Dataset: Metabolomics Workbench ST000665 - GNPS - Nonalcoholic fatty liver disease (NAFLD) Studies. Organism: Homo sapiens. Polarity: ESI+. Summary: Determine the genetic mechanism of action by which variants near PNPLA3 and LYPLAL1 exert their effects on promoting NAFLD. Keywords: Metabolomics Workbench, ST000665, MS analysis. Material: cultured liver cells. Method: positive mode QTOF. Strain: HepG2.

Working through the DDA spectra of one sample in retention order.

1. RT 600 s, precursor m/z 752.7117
Strong [40-100%]: 339.2904 [C21H39O3+]	453.4302 [C29H57O3+]	717.6757 [C47H89O4+] | Medium [10-40%]: 752.7105 [C47H94NO5+ precursor] | Weak [0-10%]: 735.6866 [C47H91O5+]
Identity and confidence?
Level 3: DG 18:1_26:0 | C47H90O5 | [M+NH4]+.

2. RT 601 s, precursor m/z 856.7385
Strong [40-100%]: 856.7349 [C54H98NO6+ precursor] | Medium [10-40%]: 533.4554 [C34H61O4+]	547.4706 [C35H63O4+]	559.4700 [C36H63O4+]	561.4855 [C36H65O4+]	585.4869 [C38H65O4+]	587.5020 [C38H67O4+]	839.7073 | Weak [0-10%]: 311.2578 [C19H35O3+]	535.4710 [C34H63O4+]	557.4553 [C36H61O4+]	571.4677	601.5166 [C39H69O4+]	838.7957
Which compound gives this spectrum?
[M+NH4]+ of TG 51:5, C54H94O6 (rule-based lipid annotation).

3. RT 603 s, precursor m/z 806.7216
Strong [40-100%]: 507.4398 [C32H59O4+]	521.4556 [C33H61O4+]	535.4695 [C34H63O4+]	547.4709 [C35H63O4+]	561.4864 [C36H65O4+]	806.7180 [C50H96NO6+ precursor] | Medium [10-40%]: 509.4559 [C32H61O4+]	533.4557 [C34H61O4+]	549.4862 [C35H65O4+]	563.5022 [C36H67O4+]	575.5019 [C37H67O4+]	589.5182 [C38H69O4+] | Weak [0-10%]: 519.4396 [C33H59O4+]	789.6949 [C50H93O6+]
Identity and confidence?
Lipid: TG 47:2 (C50H92O6, [M+NH4]+).

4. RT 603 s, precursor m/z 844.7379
Strong [40-100%]: 545.4532	547.4684	573.4832	575.4985	601.5162 [C39H69O4+]	844.7310 [C53H98NO6+ precursor] | Medium [10-40%]: 311.2584 [C19H35O3+]	339.2896 [C21H39O3+]	521.4550 [C33H61O4+]	549.4863 [C35H65O4+]	571.4705 [C37H63O4+]	599.5012 [C39H67O4+]	603.5323 [C39H71O4+]	827.7084 [C53H95O6+]
Which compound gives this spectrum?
triacylglycerol; TG 50:4; C53H94O6; [M+NH4]+. Only the total of carbons and double bonds is known.

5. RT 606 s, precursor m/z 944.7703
Strong [40-100%]: 944.7663 [C61H102NO6+ precursor] | Medium [10-40%]: 599.5031 [C39H67O4+]	621.4835 | Weak [0-10%]: 311.2554	313.2698	603.5343 [C39H71O4+]	617.5102	623.5010 [C41H67O4+]	645.5392	649.5155	671.4991	673.5090 [C44H67NO4+•]	926.7230	927.7516
Which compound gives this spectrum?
Level 3: TG 58:10 | C61H98O6 | [M+NH4]+.

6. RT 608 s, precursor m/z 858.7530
Strong [40-100%]: 561.4871 [C36H65O4+]	587.5018 [C38H67O4+]	858.7499 [C54H100NO6+ precursor] | Medium [10-40%]: 547.4717 [C35H63O4+]	559.4719 [C36H63O4+]	573.4866 [C37H65O4+]	575.5024 [C37H67O4+]	589.5180 [C38H69O4+]	601.5175 [C39H69O4+]	841.7256 [C54H97O6+] | Weak [0-10%]: 535.4719 [C34H63O4+]	563.5035 [C36H67O4+]	599.5018 [C39H67O4+]	613.5159 [C40H69O4+]
What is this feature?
Level 3: TG 51:4 | C54H96O6 | [M+NH4]+.

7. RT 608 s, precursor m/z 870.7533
Strong [40-100%]: 547.4706 [C35H63O4+]	571.4705 [C37H63O4+]	573.4865 [C37H65O4+]	575.5018 [C37H67O4+]	599.5017 [C39H67O4+]	601.5171 [C39H69O4+]	870.7485 [C55H100NO6+ precursor] | Medium [10-40%]: 311.2584 [C19H35O3+]	549.4866 [C35H65O4+]	597.4859 [C39H65O4+]	603.5330 [C39H71O4+]	853.7256 [C55H97O6+] | Weak [0-10%]: 339.2896 [C21H39O3+]	627.5327 [C41H71O4+]
What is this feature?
[M+NH4]+ of TG 52:5, C55H96O6 (rule-based lipid annotation).

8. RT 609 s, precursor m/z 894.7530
Strong [40-100%]: 549.4875 [C35H65O4+]	894.7523 [C57H100NO6+ precursor] | Medium [10-40%]: 621.4877 [C41H65O4+]	623.5024 [C41H67O4+] | Weak [0-10%]: 311.2387 [C22H31O+]	313.2741 [C19H37O3+]	577.5208 [C37H69O4+]	579.5330 [C37H71O4+]	595.4691 [C39H63O4+]	625.5170 [C41H69O4+]	649.5195 [C43H69O4+]	877.7236 [C57H97O6+]
Annotation?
triacylglycerol; TG 54:7; C57H96O6; [M+NH4]+.

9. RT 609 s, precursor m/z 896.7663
Strong [40-100%]: 575.5024 [C37H67O4+]	896.7638 [C57H102NO6+ precursor] | Medium [10-40%]: 573.4876 [C37H65O4+]	597.4863 [C39H65O4+]	599.5020 [C39H67O4+]	601.5175 [C39H69O4+]	625.5183 [C41H69O4+]	879.7421 [C57H99O6+] | Weak [0-10%]: 311.2589 [C19H35O3+]	339.2892 [C21H39O3+]	547.4719 [C35H63O4+]	549.4861 [C35H65O4+]	623.5016 [C41H67O4+]	861.7321 [C57H97O5+]
What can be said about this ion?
Level 3: TG 54:6 | C57H98O6 | [M+NH4]+.

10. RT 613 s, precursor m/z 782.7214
Strong [40-100%]: 509.4560 [C32H61O4+]	523.4720 [C33H63O4+]	537.4871 [C34H65O4+]	782.7210 [C48H96NO6+ precursor] | Medium [10-40%]: 495.4406 [C31H59O4+]	551.5029 [C35H67O4+]	565.5181 [C36H69O4+] | Weak [0-10%]: 481.4252 [C30H57O4+]
Best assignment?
Level 3: TG 45:0 | C48H92O6 | [M+NH4]+.

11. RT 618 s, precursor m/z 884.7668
Strong [40-100%]: 884.7684 [C56H102NO6+ precursor] | Medium [10-40%]: 561.4872 [C36H65O4+]	575.5026 [C37H67O4+]	613.5187 [C40H69O4+] | Weak [0-10%]: 549.4888 [C35H65O4+]	563.5037 [C36H67O4+]	585.4845	587.5024 [C38H67O4+]	589.5196 [C38H69O4+]	599.5002	611.5027 [C40H67O4+]	615.5302	866.8298	867.7418 [C56H99O6+]
Identity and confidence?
triacylglycerol; TG 53:5; C56H98O6; [M+NH4]+.

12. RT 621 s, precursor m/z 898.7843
Strong [40-100%]: 575.5003	599.5009 [C39H67O4+]	603.5330 [C39H71O4+]	627.5333 [C41H71O4+]	898.7789 [C57H104NO6+ precursor] | Medium [10-40%]: 289.2528 [C20H33O+]	339.2895 [C21H39O3+]	577.5163 [C37H69O4+]	601.5165 [C39H69O4+]	881.7568 [C57H101O6+] | Weak [0-10%]: 271.2423 [C20H31+]	311.2582 [C19H35O3+]	625.5174 [C41H69O4+]	863.7460 [C57H99O5+]
Annotation?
Lipid: TG 54:5 (C57H100O6, [M+NH4]+). Sum composition; the individual chains are not resolved.

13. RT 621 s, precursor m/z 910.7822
Strong [40-100%]: 910.7844 [C58H104NO6+ precursor] | Medium [10-40%]: 565.5179 [C36H69O4+]	575.5020 [C37H67O4+] | Weak [0-10%]: 563.5021 [C36H67O4+]	587.5013 [C38H67O4+]	589.5176 [C38H69O4+]	601.5207 [C39H69O4+]	611.5004 [C40H67O4+]	613.5172 [C40H69O4+]	623.5014 [C41H67O4+]	637.5207 [C42H69O4+]	639.5348 [C42H71O4+]	828.7119 [C52H94NO6+]	893.7577 [C58H101O6+]
Which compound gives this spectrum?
The ion is C58H104NO6+. (p = 0.99)

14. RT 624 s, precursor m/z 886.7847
Strong [40-100%]: 886.7839 [C56H104NO6+ precursor] | Medium [10-40%]: 563.5035 [C36H67O4+]	587.5035 [C38H67O4+]	589.5187 [C38H69O4+]	601.5192 [C39H69O4+]	615.5349 [C40H71O4+]	869.7595 [C56H101O6+] | Weak [0-10%]: 549.4885 [C35H65O4+]	575.5031 [C37H67O4+]	577.5190 [C37H69O4+]	603.5350 [C39H71O4+]	613.5191 [C40H69O4+]	627.5321 [C41H71O4+]	868.8464
What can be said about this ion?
[M+NH4]+ of TG 53:4, C56H100O6 (rule-based lipid annotation).

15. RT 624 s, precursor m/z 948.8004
Strong [40-100%]: 948.8004 [C61H106NO6+ precursor] | Medium [10-40%]: 603.5345 [C39H71O4+]	649.5175 [C43H69O4+] | Weak [0-10%]: 311.2378 [C22H31O+]	339.2909 [C21H39O3+]	601.5190 [C39H69O4+]	625.5176 [C41H69O4+]	627.5324 [C41H71O4+]	931.7714 [C61H103O6+]
Annotation?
triacylglycerol; TG 58:8; C61H102O6; [M+NH4]+.

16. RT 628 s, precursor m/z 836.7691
Strong [40-100%]: 537.4865 [C34H65O4+]	549.4872 [C35H65O4+]	563.5013 [C36H67O4+]	565.5182 [C36H69O4+]	577.5175 [C37H69O4+]	836.7653 [C52H102NO6+ precursor] | Medium [10-40%]: 535.4727 [C34H63O4+]	551.5035 [C35H67O4+]	591.5347 [C38H71O4+] | Weak [0-10%]: 605.5513 [C39H73O4+]	819.7429 [C52H99O6+]
Annotation?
Level 3: TG 49:1 | C52H98O6 | [M+NH4]+.

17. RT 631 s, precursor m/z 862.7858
Strong [40-100%]: 563.4976	575.4988	577.5130	589.5133	591.5287	603.5298	862.7761 | Medium [10-40%]: 549.4856 [C35H65O4+]	561.4852 [C36H65O4+]	565.5156	845.7549 [C54H101O6+] | Weak [0-10%]: 265.2527 [C18H33O+]	339.2890 [C21H39O3+]	537.4857 [C34H65O4+]
What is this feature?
Lipid: TG 51:2 (C54H100O6, [M+NH4]+).

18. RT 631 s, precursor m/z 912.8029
Strong [40-100%]: 912.7985 [C58H106NO6+ precursor] | Medium [10-40%]: 577.5170 [C37H69O4+]	589.5185 [C38H69O4+]	603.5334 [C39H71O4+]	613.5186 [C40H69O4+] | Weak [0-10%]: 339.2890 [C21H39O3+]	563.5038 [C36H67O4+]	591.5332 [C38H71O4+]	615.5363 [C40H71O4+]	627.5329 [C41H71O4+]	639.5329 [C42H71O4+]	641.5459	894.8626	895.7698
What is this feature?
triacylglycerol; TG 55:5; C58H102O6; [M+NH4]+.

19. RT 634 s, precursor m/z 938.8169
Strong [40-100%]: 938.8167 [C60H108NO6+ precursor] | Medium [10-40%]: 603.5344 [C39H71O4+]	615.5295	639.5307 | Weak [0-10%]: 589.5218 [C38H69O4+]	591.5335 [C38H71O4+]	593.5519 [C38H73O4+]	601.5233 [C39H69O4+]	629.5427	637.5126	651.5381 [C43H71O4+]	665.5479 [C44H73O4+]	856.7412 [C54H98NO6+]	921.7949 [C60H105O6+]
Which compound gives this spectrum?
The ion is C60H108NO6+. (p = 0.99)

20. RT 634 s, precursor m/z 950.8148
Strong [40-100%]: 950.8172 [C61H108NO6+ precursor] | Medium [10-40%]: 605.5486 [C39H73O4+]	627.5320 [C41H71O4+] | Weak [0-10%]: 311.2382 [C22H31O+]	339.2893 [C21H39O3+]	603.5349 [C39H71O4+]	629.5503 [C41H73O4+]	649.5180 [C43H69O4+]	651.5295	933.7901 [C61H105O6+]
Annotation?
triacylglycerol; TG 58:7; C61H104O6; [M+NH4]+.

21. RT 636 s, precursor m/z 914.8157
Strong [40-100%]: 914.8127 [C58H108NO6+ precursor] | Medium [10-40%]: 591.5311	603.5326 [C39H71O4+]	615.5331 [C40H71O4+]	897.7844 | Weak [0-10%]: 563.5011 [C36H67O4+]	577.5172 [C37H69O4+]	589.5151	601.5172 [C39H69O4+]	617.5500 [C40H73O4+]	627.5319 [C41H71O4+]	629.5488 [C41H73O4+]	641.5490 [C42H73O4+]	896.8792
What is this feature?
The ion is C58H108NO6+. (p = 0.99)

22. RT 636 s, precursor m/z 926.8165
Strong [40-100%]: 603.5325 [C39H71O4+]	627.5327 [C41H71O4+]	926.8104 [C59H108NO6+ precursor] | Medium [10-40%]: 339.2896 [C21H39O3+]	909.7866 [C59H105O6+] | Weak [0-10%]: 271.2422 [C20H31+]	289.2532 [C20H33O+]	601.5162 [C39H69O4+]	605.5471	629.5493 [C41H73O4+]	653.5466	891.7770 [C59H103O5+]
Identity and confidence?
Lipid: TG 56:5 (C59H104O6, [M+NH4]+).

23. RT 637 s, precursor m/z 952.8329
Strong [40-100%]: 952.8303 [C61H110NO6+ precursor] | Medium [10-40%]: 629.5493 [C41H73O4+]	653.5484 [C43H73O4+]	935.8034 [C61H107O6+] | Weak [0-10%]: 339.2888 [C21H39O3+]	575.5034 [C37H67O4+]	577.5175 [C37H69O4+]	601.5197 [C39H69O4+]	603.5348 [C39H71O4+]	627.5326 [C41H71O4+]	631.5694	655.5640 [C43H75O4+]	679.5660 [C45H75O4+]	681.5804 [C45H77O4+]
Identity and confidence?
[M+NH4]+ of TG 58:6, C61H106O6 (rule-based lipid annotation).

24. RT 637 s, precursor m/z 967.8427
Strong [40-100%]: 967.8394 [C61H111N2O6+ precursor] | Medium [10-40%]: 882.7582 [C56H100NO6+] | Weak [0-10%]: 59.0632	603.5297 [C34H71N2O6+]	629.5549 [C41H73O4+]	653.5615 [C42H73N2O3+]	668.5826 [C40H78NO6+]	881.7473	885.7576	907.7182	907.7578 [C58H101NO6+•]	907.7910 [C58H103N2O5+]	909.7847	950.8094
Best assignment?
The ion is C61H111N2O6+. This ion alone may not settle the call. (p = 0.90)

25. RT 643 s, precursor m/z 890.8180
Strong [40-100%]: 577.5161 [C37H69O4+]	591.5297	603.5298	617.5472 [C40H73O4+]	890.8092 [C56H108NO6+ precursor] | Medium [10-40%]: 563.5018 [C36H67O4+]	575.5022 [C37H67O4+]	589.5169 [C38H69O4+]	605.5461	619.5640 [C40H75O4+]	873.7878 [C56H105O6+] | Weak [0-10%]: 565.5174 [C36H69O4+]	593.1269	631.5646 [C41H75O4+]
Annotation?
triacylglycerol; TG 53:2; C56H104O6; [M+NH4]+.

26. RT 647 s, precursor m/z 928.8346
Strong [40-100%]: 577.5168 [C37H69O4+]	603.5315 [C39H71O4+]	605.5455	627.5318 [C41H71O4+]	629.5458	911.8018 [C59H107O6+]	928.8235 [C59H110NO6+ precursor] | Medium [10-40%]: 271.2426 [C20H31+]	289.2531 [C20H33O+]	339.2899 [C21H39O3+]	601.5182 [C39H69O4+]	631.5649 [C41H75O4+]	655.5638 [C43H75O4+]	893.7925 [C59H105O5+]
What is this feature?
[M+NH4]+ of TG 56:4, C59H106O6 (rule-based lipid annotation).

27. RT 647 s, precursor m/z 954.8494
Strong [40-100%]: 603.5311	631.5629 [C41H75O4+]	655.5611	937.8164	954.8397 [C61H112NO6+ precursor] | Medium [10-40%]: 339.2897 [C21H39O3+]	577.5172 [C37H69O4+]	627.5328 [C41H71O4+]	629.5478 [C41H73O4+]	681.5794 [C45H77O4+]	919.8067 [C61H107O5+] | Weak [0-10%]: 317.2844 [C22H37O+]	653.5466	657.5797 [C43H77O4+]
Best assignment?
Precursor ion composition C61H112NO6+; no structure assigned.

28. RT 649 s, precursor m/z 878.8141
Strong [40-100%]: 577.5144	579.5287	605.5451	878.8088 [C55H108NO6+ precursor] | Medium [10-40%]: 551.5010 [C35H67O4+]	607.5579 | Weak [0-10%]: 239.2370 [C16H31O+]	265.2525 [C18H33O+]	549.4862 [C35H65O4+]	579.0930	581.1142	591.5335 [C38H71O4+]	861.7874 [C55H105O6+]	875.9960
Identity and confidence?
triacylglycerol; TG 52:1; C55H104O6; [M+NH4]+.

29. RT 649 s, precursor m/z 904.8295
Strong [40-100%]: 577.5156	603.5307	605.5455	631.5619	904.8264 [C57H110NO6+ precursor] | Medium [10-40%]: 887.8052 [C57H107O6+] | Weak [0-10%]: 265.2529 [C18H33O+]	549.4881 [C35H65O4+]	606.5865 [C39H76NO3+]	606.9548	607.1617	607.5383	633.5813 [C41H77O4+]	901.9314
Annotation?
[M+NH4]+ of TG 54:2, C57H106O6 (rule-based lipid annotation).

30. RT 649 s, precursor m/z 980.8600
Strong [40-100%]: 980.8609 [C63H114NO6+ precursor] | Medium [10-40%]: 603.5344 [C39H71O4+]	681.5817 [C45H77O4+]	963.8379 [C63H111O6+] | Weak [0-10%]: 325.2888 [C24H37+]	339.2897 [C21H39O3+]	343.3002 [C24H39O+]	629.5490 [C41H73O4+]	653.5488 [C43H73O4+]	655.5645 [C43H75O4+]	657.5818 [C43H77O4+]	707.5947 [C47H79O4+]	709.6113 [C47H81O4+]	945.8211
What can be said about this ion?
Lipid: TG 60:6 (C63H110O6, [M+NH4]+).

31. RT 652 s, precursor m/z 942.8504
Strong [40-100%]: 942.8453 [C60H112NO6+ precursor] | Medium [10-40%]: 605.5474 [C39H73O4+]	641.5478 [C42H73O4+]	643.5651 [C42H75O4+]	925.8187 [C60H109O6+] | Weak [0-10%]: 591.5337 [C38H71O4+]	603.5349 [C39H71O4+]	615.5345 [C40H71O4+]	617.5502 [C40H73O4+]	619.5626	629.5490 [C41H73O4+]	631.5656 [C41H75O4+]	655.5641 [C43H75O4+]	669.5806 [C44H77O4+]
Which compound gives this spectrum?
[M+NH4]+ of TG 57:4, C60H108O6 (rule-based lipid annotation). Only the total of carbons and double bonds is known.

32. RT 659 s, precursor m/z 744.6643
Strong [40-100%]: 369.3524 [C27H45+] | Medium [10-40%]: 603.5301	744.6593 [C51H86NO2+ precursor] | Weak [0-10%]: 550.6266
Annotation?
cholesteryl ester; CE 24:5; C51H82O2; [M+NH4]+.

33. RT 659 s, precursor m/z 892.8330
Strong [40-100%]: 591.5330 [C38H71O4+]	593.5483 [C38H73O4+]	605.5490 [C39H73O4+]	619.5651 [C40H75O4+]	892.8271 [C56H110NO6+ precursor] | Medium [10-40%]: 565.5190 [C36H69O4+]	577.5186 [C37H69O4+]	579.5336 [C37H71O4+]	607.5656 [C39H75O4+] | Weak [0-10%]: 563.5022 [C36H67O4+]	621.5787 [C40H77O4+]	633.5804 [C41H77O4+]
What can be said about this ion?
triacylglycerol; TG 53:1; C56H106O6; [M+NH4]+. Sum composition; the individual chains are not resolved.
